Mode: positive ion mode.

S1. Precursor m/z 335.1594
70.065;3
84.081;3
86.096;5 = C5H12N+
166.086;4 = C9H12NO2+ (loss of C8H11NO3)
214.123;2
229.134;10 = C14H17N2O+ (loss of C3H6O4)
243.112;9 = C14H15N2O2+ (loss of C3H8O3)
257.128;100 = C15H17N2O2+ (loss of C2H6O3)
258.132;6
259.144;5 = C15H19N2O2+ (loss of C2H4O3)
285.123;45 = C16H17N2O3+ (loss of CH6O2)
286.126;3
303.133;52 = C16H19N2O4+ (loss of CH4O)
304.137;4
Assignment: Ion C17H23N2O5+, likely [M+H]+ of C17H22N2O5; structure open. Confidence 0.98. Retention time: 3.6 min.

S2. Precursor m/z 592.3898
59.050;6 = C3H7O+
87.044;15 = C4H7O2+
89.060;44 = C4H9O2+
103.039;100 = C4H7O3+
103.075;6 = C5H11O2+
104.042;2
121.086;3
131.070;6 = C6H11O3+
133.086;29
147.065;9 = C6H11O4+
163.097;2
177.112;7 = C8H17O4+
191.091;3
235.118;3
Assignment: Ion C26H58NO13+, likely [M+NH4]+ of C26H54O13; structure open. Class: Organooxygen compounds. Confidence 0.91. Retention time: 3.0 min.

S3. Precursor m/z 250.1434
55.055;6 = C4H7+ (loss of C10H13NO3)
56.965;3
57.070;35 = C4H9+ (loss of C10H11NO3)
70.065;3
83.049;26 = C5H7O+ (loss of C9H13NO2)
85.065;3
120.081;100 = C8H10N+ (loss of C6H10O3)
121.084;4
132.081;3
166.086;60 = C9H12NO2+ (loss of C5H8O)
204.138;3
208.093;4
217.098;6
231.113;3
Assignment: Ion formula C14H20NO3+; adduct and structure open. Confidence 1.00. Retention time: 3.9 min.

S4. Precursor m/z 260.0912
70.065;3
72.081;3
82.065;2
84.081;3
86.096;10
105.034;44 = C7H5O+ (loss of C7H9NO3)
143.060;2
214.086;100 = C13H12NO2+ (loss of CH2O2)
215.090;5
227.081;7
242.081;15 = C14H12NO3+ (loss of H2O)
Assignment: Ion C14H14NO4+, likely [M+H]+ of C14H13NO4; structure open. Confidence 0.87. Retention time: 3.2 min.

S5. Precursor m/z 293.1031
56.965;3
70.065;7
84.081;7
86.096;6
89.060;4
106.065;5 = C7H8N+ (loss of C9H5N3O2)
144.044;9 = C9H6NO+ (loss of C7H7N3O)
145.040;63 = C8H5N2O+ (loss of C8H8N2O)
162.066;9 = C8H8N3O+ (loss of C8H5NO)
163.050;4
188.045;4
248.082;36 = C15H10N3O+ (loss of CH3NO)
276.076;100 = C16H10N3O2+ (loss of NH3)
277.079;8
Assignment: Ion C16H13N4O2+, likely [M+H]+ of C16H12N4O2; structure open. Confidence 0.84. Retention time: 3.6 min.

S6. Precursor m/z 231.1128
86.096;3
100.076;100 = C5H10NO+ (loss of C8H5NO)
101.079;2
104.049;13 = C7H6N+ (loss of C6H9NO2)
105.033;3
168.081;2
185.107;17 = C12H13N2+ (loss of CH2O2)
203.118;13 = C12H15N2O+ (loss of CO)
231.113;27 = precursor
Assignment: Ion formula C13H15N2O2+; adduct and structure open. Confidence 0.99. Retention time: 3.4 min.

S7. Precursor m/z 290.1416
81.070;4
86.006;8
107.086;4
109.101;8
126.128;3
132.011;32
184.116;44 = C10H18NS+ (loss of C3H6O4)
187.079;18
226.126;31 = C12H20NOS+ (loss of CH2O2 + H2O)
230.121;95 = C11H20NO2S+ (loss of C2H4O2)
231.124;5
244.137;59 = C12H22NO2S+ (loss of CH2O2)
245.140;3
290.142;100 = precursor
Assignment: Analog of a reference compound (CSCCC(NC(C)C(=O)O)C(=O)O); mass difference +68.0626, +C5H8. Likely C13H23NO4S, observed as [M+H]+. The formula is firmer than the structure. Retention time: 3.5 min.

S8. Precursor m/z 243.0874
70.065;3
73.029;1
84.081;2
86.096;3
102.091;3
123.117;1
125.071;1
129.102;3
172.087;16 = C10H10N3+ (loss of C2HNO2)
174.103;1
198.066;2 = C11H8N3O+ (loss of CH3NO)
200.082;3 = C11H10N3O+ (loss of HNCO)
216.077;15 = C11H10N3O2+ (loss of HCN)
243.088;100 = precursor
Assignment: Level 3: C12H10N4O2 | [M+H]+ | lumichrome or isomer | Cc1cc2nc3nc(O)nc(O)c3nc2cc1C. Retention time: 3.2 min.

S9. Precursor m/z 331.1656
70.065;15 = C4H8N+
84.081;19 = C5H10N+
86.096;58 = C5H12N+
129.102;26 = C6H13N2O+
150.091;31 = C9H12NO+ (loss of C9H11NO3)
162.091;18 = C10H12NO+ (loss of C8H11NO3)
173.128;80 = C8H17N2O2+ (loss of C10H6O2)
190.086;67 = C11H12NO2+ (loss of C7H11NO2)
201.123;19 = C9H17N2O3+ (loss of C9H6O)
208.097;45 = C11H14NO3+ (loss of C7H9NO)
254.118;32 = C16H16NO2+ (loss of C2H7NO2)
271.144;26 = C16H19N2O2+ (loss of C2H4O2)
313.154;100 = C18H21N2O3+ (loss of H2O)
331.166;23 = precursor
Assignment: Ion C18H23N2O4+, likely [M+H]+ of C18H22N2O4; structure open. Confidence 0.95. Retention time: 2.8 min.

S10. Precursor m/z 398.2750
59.050;76 = C3H7O+
70.065;3
86.097;3
89.060;27 = C4H9O2+
103.075;19 = C5H11O2+
117.091;7 = C6H13O2+
125.096;4
131.070;100 = C6H11O3+
133.086;25
169.122;7 = C10H17O2+
177.112;3
189.112;4
363.238;5 = C18H35O7+ (loss of H2O + NH3)
381.249;3
Assignment: Ion C18H40NO8+, likely [M+NH4]+ of C18H36O8; structure open. Class: Organooxygen compounds. Confidence 0.95. Retention time: 3.9 min.
Ranked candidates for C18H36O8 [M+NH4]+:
- CC(O)COC(C)COC(C)COC(C)COC(C)COC(C)C(=O)O (in silico) (20%)
- CC(O)COC(C)COC(C)COC(C)C(=O)OC(C)COC(C)CO (3%)
- none of these (77%)

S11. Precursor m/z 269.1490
84.081;100 = C5H10N+ (loss of C8H11NO4)
85.084;2
152.071;2
178.123;14 = C11H16NO+ (loss of C2H5NO3)
205.134;21 = C12H17N2O+ (loss of CH2O2 + H2O)
223.144;54 = C12H19N2O2+ (loss of CH2O2)
224.147;3
269.150;16 = precursor
Assignment: Ion formula C13H21N2O4+; adduct and structure open. Confidence 0.99. Retention time: 2.8 min.

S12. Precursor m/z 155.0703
56.965;17
67.055;45 = C5H7+ (loss of C3H4O3)
72.937;4
85.065;5 = C5H9O+ (loss of C3H2O2)
95.049;51 = C6H7O+ (loss of C2H4O2)
99.080;8 = C6H11O+ (loss of C2O2)
109.101;5
113.964;9
127.075;18 = C7H11O2+ (loss of CO)
132.021;10
141.026;48
144.044;16
150.031;7
155.070;100 = precursor
Assignment: Ion formula C8H11O3+; adduct and structure open. Confidence 1.00. Retention time: 3.0 min.

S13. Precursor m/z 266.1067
69.070;54 = C5H9+ (loss of C6H7N5OS)
121.051;66 = C5H5N4+ (loss of C6H11NOS)
151.007;7 = C5H3N4S+ (loss of C6H13NO)
152.057;21 = C5H6N5O+ (loss of C6H10S)
153.055;7
180.034;100 = C6H6N5S+ (loss of C5H10O)
183.021;7
192.034;12 = C7H6N5S+ (loss of C4H10O)
198.044;45 = C6H8N5OS+ (loss of C5H8)
210.045;23 = C7H8N5OS+ (loss of C4H8)
248.096;39 = C11H14N5S+ (loss of H2O)
248.119;6
251.083;7
266.106;60 = precursor
Assignment: Ion C11H16N5OS+, likely [M+H]+ of C11H15N5OS; structure open. Confidence 0.93. Retention time: 3.4 min.
Ranked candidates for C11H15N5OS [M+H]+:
- CC(C)=CCNc1nc(S(C)=O)nc2nc[nH]c12 (in silico) (21%)
- none of these (79%)

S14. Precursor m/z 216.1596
57.070;55 = C4H9+ (loss of C7H13NO3)
84.081;3
85.065;5 = C5H9O+ (loss of C6H13NO2)
86.096;100 = C5H12N+ (loss of C6H10O3)
87.100;2
124.076;2
132.102;45 = C6H14NO2+ (loss of C5H8O)
170.154;6 = C10H20NO+ (loss of CH2O2)
198.185;2
Assignment: Ion C11H22NO3+, likely [M+H]+ of C11H21NO3; structure open. Confidence 0.96. Retention time: 3.7 min.
Ranked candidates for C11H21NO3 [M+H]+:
- 4-methyl-2-(3-methylbutanoylamino)pentanoic acid, CC(C)CC(=O)NC(CC(C)C)C(=O)O (in silico) (5%)
- 4-methyl-2-(2-methylbutanoylamino)pentanoic acid, CCC(C)C(=O)NC(CC(C)C)C(=O)O (5%)
- none of these (90%)

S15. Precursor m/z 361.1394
178.086;11 = C10H12NO2+ (loss of C8H9NO4)
199.123;8 = C13H15N2+ (loss of C5H6O6)
200.094;8
213.102;8 = C13H13N2O+ (loss of C5H8O5)
227.118;15 = C14H15N2O+ (loss of C4H6O5)
255.113;45 = C15H15N2O2+ (loss of C3H6O4)
273.123;100 = C15H17N2O3+ (loss of C3H4O3)
274.126;7
283.107;42 = C16H15N2O3+ (loss of C2H6O3)
301.118;50 = C16H17N2O4+ (loss of C2H4O2)
315.133;13 = C17H19N2O4+ (loss of CH2O2)
333.144;21 = C17H21N2O5+ (loss of CO)
343.129;14 = C18H19N2O5+ (loss of H2O)
361.139;39 = precursor
Assignment: Ion C18H21N2O6+, likely [M+H]+ of C18H20N2O6; structure open. Confidence 0.97. Retention time: 3.4 min.
Ranked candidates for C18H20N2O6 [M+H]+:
- CC1=C(CCC(=O)O)C(=Cc2[nH]c(C=O)c(C)c2CCC(=O)O)NC1=O (in silico) (9%)
- Cc1c(-c2[nH]c(C=O)c(CCC(=O)O)c2C)[nH]c(C=O)c1CCC(=O)O (in silico) (3%)
- Cc1c(C=O)[nH]c(-c2[nH]c(C=O)c(C)c2CCC(=O)O)c1CCC(=O)O (in silico) (3%)
- none of these (85%)

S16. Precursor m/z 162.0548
91.054;4 = C7H7+ (loss of C2HNO2)
116.049;6 = C8H6N+ (loss of CH2O2)
118.065;100 = C8H8N+ (loss of CO2)
119.068;5
134.060;3 = C8H8NO+ (loss of CO)
144.044;17 = C9H6NO+ (loss of H2O)
162.055;55 = precursor
Assignment: Putatively Indole-3-carboxylic acid (C9H7NO2, [M+H]+): O=C(O)c1c[nH]c2ccccc12. Retention time: 2.9 min.

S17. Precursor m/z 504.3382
70.065;4
73.065;4
84.081;7
86.096;4
87.044;15 = C4H7O2+
88.039;7
89.060;100 = C4H9O2+
90.063;4
103.039;4 = C4H7O3+
128.071;4
130.086;43
131.070;4 = C6H11O3+
133.086;50
177.112;11 = C8H17O4+
Assignment: Ion formula C22H50NO11+; adduct and structure open. Class: Organooxygen compounds. Confidence 0.99. Retention time: 3.2 min.

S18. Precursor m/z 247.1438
60.045;3
118.065;3
129.070;6 = C10H9+ (loss of C4H10N2O2)
130.065;87 = C9H8N+ (loss of C5H11NO2)
131.068;4
132.081;5 = C9H10N+ (loss of C5H9NO2)
156.081;100 = C11H10N+ (loss of C3H9NO2)
157.084;5
173.107;3
174.091;39 = C11H12NO+ (loss of C3H7NO)
175.095;2
191.118;7 = C11H15N2O+ (loss of C3H4O)
229.134;12 = C14H17N2O+ (loss of H2O)
247.143;8 = precursor
Assignment: Ion formula C14H19N2O2+; adduct and structure open. Confidence 1.00. Retention time: 3.1 min.

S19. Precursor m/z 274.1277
70.065;8 = C4H8N+
72.081;23 = C4H10N+
84.081;24 = C5H10N+ (loss of C7H10O6)
86.097;32 = C5H12N+ (loss of C7H8O6)
110.060;10 = C6H8NO+ (loss of C6H12O5)
130.086;11 = C6H12NO2+ (loss of C6H8O4)
138.055;8 = C7H8NO2+ (loss of C5H12O4)
150.055;19 = C8H8NO2+ (loss of C4H12O4)
154.123;8 = C9H16NO+ (loss of C3H4O5)
156.138;11 = C9H18NO+ (loss of C3H2O5)
168.066;23 = C8H10NO3+ (loss of C4H10O3)
192.102;24 = C11H14NO2+ (loss of CH6O4)
210.112;100 = C11H16NO3+ (loss of CH2O2 + H2O)
228.123;15 = C11H18NO4+ (loss of CH2O2)
Assignment: Tentative composition C12H20NO6+. Confidence 0.83. Retention time: 3.0 min.

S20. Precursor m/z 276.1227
70.065;2 = C4H8N+
84.081;2 = C5H10N+ (loss of C10H8O4)
86.096;3 = C5H12N+ (loss of C10H6O4)
88.076;2 = C4H10NO+ (loss of C11H8O3)
146.081;1 = C6H12NO3+ (loss of C9H6O)
174.128;1 = C12H16N+ (loss of C3H2O4)
200.201;3
202.122;3 = C13H16NO+ (loss of C2H2O3)
217.110;1
230.118;22 = C14H16NO2+ (loss of CH2O2)
234.952;5
248.128;3 = C14H18NO3+ (loss of CO)
258.207;3
276.123;100 = precursor
Assignment: Tentative composition C15H18NO4+. Confidence 0.86. Retention time: 3.7 min.

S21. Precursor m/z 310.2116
70.065;2
72.045;4 = C3H6NO+
72.081;8 = C4H10N+
84.081;3 = C5H10N+
89.060;2
114.091;36 = C6H12NO+ (loss of C10H16N2O2)
152.071;23 = C8H10NO2+ (loss of C8H18N2O)
164.071;3 = C9H10NO2+ (loss of C7H18N2O)
180.102;50 = C10H14NO2+ (loss of C6H14N2O)
181.106;2
182.118;2 = C10H16NO2+ (loss of C6H12N2O)
197.128;2
251.175;6 = C14H23N2O2+ (loss of C2H5NO)
310.212;100 = precursor
Assignment: Ion formula C16H28N3O3+; adduct and structure open. Confidence 0.98. Retention time: 2.7 min.

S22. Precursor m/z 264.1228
91.054;97 = C7H7+ (loss of C7H11NO4)
106.065;43 = C7H8N+ (loss of C7H10O4)
131.049;18 = C9H7O+ (loss of C5H11NO3)
134.060;46 = C8H8NO+ (loss of C6H10O3)
146.041;30
159.044;59 = C10H7O2+ (loss of C4H11NO2)
172.112;42 = C12H14N+ (loss of C2H4O4)
181.062;20
203.075;19
204.065;33 = C11H10NO3+ (loss of C3H8O)
205.050;47 = C11H9O4+ (loss of C3H9N)
218.118;68 = C13H16NO2+ (loss of CH2O2)
246.112;18 = C14H16NO3+ (loss of H2O)
264.123;100 = precursor
Assignment: Ion C14H18NO4+, likely [M+H]+ of C14H17NO4; structure open. Confidence 0.89. Retention time: 2.7 min.

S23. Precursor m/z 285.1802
84.081;27 = C5H10N+
86.096;17 = C5H12N+ (loss of C9H13NO4)
110.096;35 = C7H12N+ (loss of C7H13NO4)
112.112;20 = C7H14N+ (loss of C7H11NO4)
128.107;13 = C7H14NO+ (loss of C7H11NO3)
130.086;61 = C6H12NO2+ (loss of C8H13NO2)
130.123;11 = C7H16NO+ (loss of C7H9NO3)
140.107;19 = C8H14NO+ (loss of C6H11NO3)
141.091;20 = C8H13O2+ (loss of C6H12N2O2)
156.102;100 = C8H14NO2+ (loss of C6H11NO2)
158.118;50 = C8H16NO2+ (loss of C6H9NO2)
241.191;9 = C13H25N2O2+ (loss of CO2)
242.139;27 = C12H20NO4+ (loss of C2H5N)
285.181;14 = precursor
Assignment: Ion C14H25N2O4+, likely [M+H]+ of C14H24N2O4; structure open. Class: Carboxylic acids and derivatives. Confidence 0.89. Retention time: 2.8 min.

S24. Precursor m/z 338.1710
131.081;25 = C5H11N2O2+
136.076;49 = C8H10NO+
138.091;24 = C8H12NO+
144.102;16 = C7H14NO2+ (loss of C9H10N2O3)
164.071;64 = C9H10NO2+ (loss of C7H14N2O3)
173.071;100 = C10H9N2O+ (loss of C6H15NO4)
182.081;28 = C9H12NO3+ (loss of C7H12N2O2)
192.102;17 = C11H14NO2+ (loss of C5H10N2O3)
201.087;77 = C8H13N2O4+ (loss of C8H11NO)
303.133;16 = C16H19N2O4+ (loss of H2O + NH3)
319.129;19
320.162;20 = C16H22N3O4+ (loss of H2O)
321.144;25 = C16H21N2O5+ (loss of NH3)
338.171;55 = precursor
Assignment: Ion C16H24N3O5+; neutral C16H23N3O5, RDBE 7; structure open. Retention time: 2.8 min.

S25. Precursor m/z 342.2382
70.065;100 = C4H8N+
72.081;6 = C4H10N+
84.081;3 = C5H10N+
86.096;33 = C5H12N+
89.060;3
103.039;5
131.070;3
132.102;8 = C6H14NO2+
183.114;4
183.149;27 = C10H19N2O+ (loss of C7H13NO3)
211.144;16 = C11H19N2O2+ (loss of C6H13NO2)
229.155;85 = C11H21N2O3+ (loss of C6H11NO)
230.158;5
342.239;12 = precursor
Assignment: Level 2: diprotin A | C17H31N3O4 | [M+H]+ | CCC(C)C(N)C(=O)N1CCCC1C(=O)NC(C(=O)O)C(C)CC Regioisomers cannot be ruled out by MS2. Retention time: 2.8 min.

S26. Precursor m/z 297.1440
70.065;3 = C4H8N+
72.081;27 = C4H10N+
84.081;4 = C5H10N+
86.096;6 = C5H12N+
120.081;2 = C8H10N+ (loss of C6H11NO5)
151.087;7
152.071;100 = C8H10NO2+ (loss of C6H11NO3)
153.074;3
179.081;15
180.084;3
233.129;4
251.139;61 = C13H19N2O3+ (loss of CH2O2)
252.141;3
266.128;5
Assignment: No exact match. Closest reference: Phenylalanylvaline, CC(C)C(NC(=O)C(N)Cc1ccccc1)C(=O)O ([M+H]+ 265.1547), shifted by +31.9898 (+O2). Likely C14H20N2O5, observed as [M+H]+. The formula is firmer than the structure. Retention time: 3.6 min.

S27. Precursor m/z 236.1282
70.065;3
71.049;4 = C4H7O+ (loss of C9H11NO2)
84.081;4
86.097;7
91.054;9
110.060;3
119.049;4
120.081;100 = C8H10N+ (loss of C5H8O3)
121.084;3
129.102;3
139.075;5
162.037;6
166.086;40 = C9H12NO2+ (loss of C4H6O)
190.123;5 = C12H16NO+ (loss of CH2O2)
Assignment: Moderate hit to Phe-C4:0, CCCC(=O)NC(Cc1ccccc1)C(=O)O; C13H17NO3 as [M+H]+. The formula is firmer than the structure. Retention time: 3.5 min.

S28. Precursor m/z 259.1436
72.081;2 = C4H10N+ (loss of C11H9NO2)
84.081;7 = C5H10N+ (loss of C10H9NO2)
86.097;7 = C5H12N+ (loss of C10H7NO2)
100.076;3 = C5H10NO+ (loss of C10H9NO)
103.054;6 = C8H7+ (loss of C7H12N2O2)
107.049;5 = C7H7O+ (loss of C8H12N2O)
111.092;23 = C6H11N2+ (loss of C9H8O2)
128.071;3 = C6H10NO2+ (loss of C9H9N)
130.065;2 = C9H8N+ (loss of C6H11NO2)
131.049;5 = C9H7O+ (loss of C6H12N2O)
132.102;4 = C6H14NO2+ (loss of C9H5N)
213.102;53 = C13H13N2O+ (loss of C2H6O)
214.106;3
259.144;100 = precursor
Assignment: Tentative composition C15H19N2O2+. Confidence 0.84. Retention time: 2.7 min.

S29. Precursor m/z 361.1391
70.065;13 = C4H8N+
86.096;13 = C5H12N+
178.086;12 = C10H12NO2+ (loss of C8H9NO4)
199.123;8 = C13H15N2+ (loss of C5H6O6)
201.123;17
227.118;14 = C14H15N2O+ (loss of C4H6O5)
255.113;44 = C15H15N2O2+ (loss of C3H6O4)
273.123;100 = C15H17N2O3+ (loss of C3H4O3)
283.107;41 = C16H15N2O3+ (loss of C2H6O3)
301.117;49 = C16H17N2O4+ (loss of C2H4O2)
315.133;12 = C17H19N2O4+ (loss of CH2O2)
333.144;19 = C17H21N2O5+ (loss of CO)
343.129;13 = C18H19N2O5+ (loss of H2O)
361.140;40 = precursor
Assignment: Ion C18H21N2O6+, likely [M+H]+ of C18H20N2O6; structure open. Confidence 0.95. Retention time: 2.9 min.
Ranked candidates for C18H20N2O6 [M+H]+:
- CC1=C(CCC(=O)O)C(=Cc2[nH]c(C=O)c(C)c2CCC(=O)O)NC1=O (in silico) (9%)
- Cc1c(-c2[nH]c(C=O)c(CCC(=O)O)c2C)[nH]c(C=O)c1CCC(=O)O (in silico) (3%)
- Cc1c(C=O)[nH]c(-c2[nH]c(C=O)c(C)c2CCC(=O)O)c1CCC(=O)O (in silico) (3%)
- none of these (85%)

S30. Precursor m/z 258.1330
83.049;11 = C5H7O+ (loss of C7H13NO4)
84.081;17 = C5H10N+ (loss of C7H10O5)
86.096;14 = C5H12N+ (loss of C7H8O5)
113.060;13 = C6H9O2+ (loss of C6H11NO3)
128.071;15 = C6H10NO2+ (loss of C6H10O3)
129.055;14 = C6H9O3+ (loss of C6H11NO2)
130.086;12 = C6H12NO2+ (loss of C6H8O3)
144.044;8 = C9H6NO+ (loss of C3H14O4)
152.107;28 = C9H14NO+ (loss of C3H6O4)
166.123;9 = C10H16NO+ (loss of C2H4O4)
194.118;100 = C11H16NO2+ (loss of CH2O2 + H2O)
212.128;56 = C11H18NO3+ (loss of CH2O2)
222.112;12 = C12H16NO3+ (loss of 2 H2O)
258.134;29 = precursor
Assignment: Ion C12H20NO5+, likely [M+H]+ of C12H19NO5; structure open. Confidence 0.71. Retention time: 3.1 min.

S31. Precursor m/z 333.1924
70.064;5 = C4H8N+
84.080;6
86.095;10
126.091;8 = C7H12NO+
166.086;4 = C9H12NO2+ (loss of C8H13N3O)
190.098;5 = C10H12N3O+ (loss of C7H13NO2)
191.081;19 = C10H11N2O2+ (loss of C7H14N2O)
208.108;47 = C10H14N3O2+ (loss of C7H11NO)
209.116;84 = C10H15N3O2+•
256.144;17 = C15H18N3O+ (loss of C2H7NO2)
298.154;11 = C17H20N3O2+ (loss of H2O + NH3)
314.185;7
316.165;6 = C17H22N3O3+ (loss of NH3)
333.191;100 = precursor
Assignment: Best formula C17H24N4O3 as [M+H]+; not identified further. Retention time: 3.3 min.

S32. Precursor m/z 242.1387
57.070;13 = C4H9+ (loss of C8H11NO4)
84.081;17 = C5H10N+ (loss of C7H10O4)
85.065;8 = C5H9O+ (loss of C7H11NO3)
86.096;7 = C5H12N+ (loss of C7H8O4)
88.039;39 = C3H6NO2+ (loss of C9H14O2)
129.102;13
140.143;100 = C9H18N+ (loss of C3H2O4)
141.147;5
144.102;17 = C7H14NO2+ (loss of C5H6O2)
157.134;4
168.138;73 = C10H18NO+ (loss of C2H2O3)
169.142;4
196.133;58 = C11H18NO2+ (loss of CH2O2)
242.139;24 = precursor
Assignment: Ion C12H20NO4+, likely [M+H]+ of C12H19NO4; structure open. Confidence 0.84. Retention time: 3.7 min.
Ranked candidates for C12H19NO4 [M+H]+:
- 1-(3-methyl-2-oxopentanoyl)piperidine-2-carboxylic acid, CCC(C)C(=O)C(=O)N1CCCCC1C(=O)O (8%)
- 1-(4-methyl-2-oxopentanoyl)piperidine-2-carboxylic acid, CC(C)CC(=O)C(=O)N1CCCCC1C(=O)O (5%)
- none of these (87%)

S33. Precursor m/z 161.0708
106.065;26 = C7H8N+ (loss of C2HNO)
120.044;4 = C7H6NO+ (loss of C2H3N)
132.068;7 = C8H8N2+•
133.076;71
134.079;3
161.071;100 = precursor
Assignment: Ion C9H9N2O+, likely [M+H]+ of C9H8N2O; structure open. Confidence 1.00. Retention time: 2.9 min.
Ranked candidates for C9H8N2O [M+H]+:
- N-(1H-indol-3-yl)formamide, O=CNc1c[nH]c2ccccc12 (20%)
- 4-(1,3-oxazol-5-yl)aniline, Nc1ccc(-c2cnco2)cc1 (4%)
- none of these (76%)

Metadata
Species: Homo sapiens
MS platform: Q Exactive
Study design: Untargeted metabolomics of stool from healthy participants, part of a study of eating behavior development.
Extract: ethanol-water (9:1)
Clinical group: healthy
Material: stool
Method: C18 RP-UHPLC, Q Exactive, positive mode
Dataset: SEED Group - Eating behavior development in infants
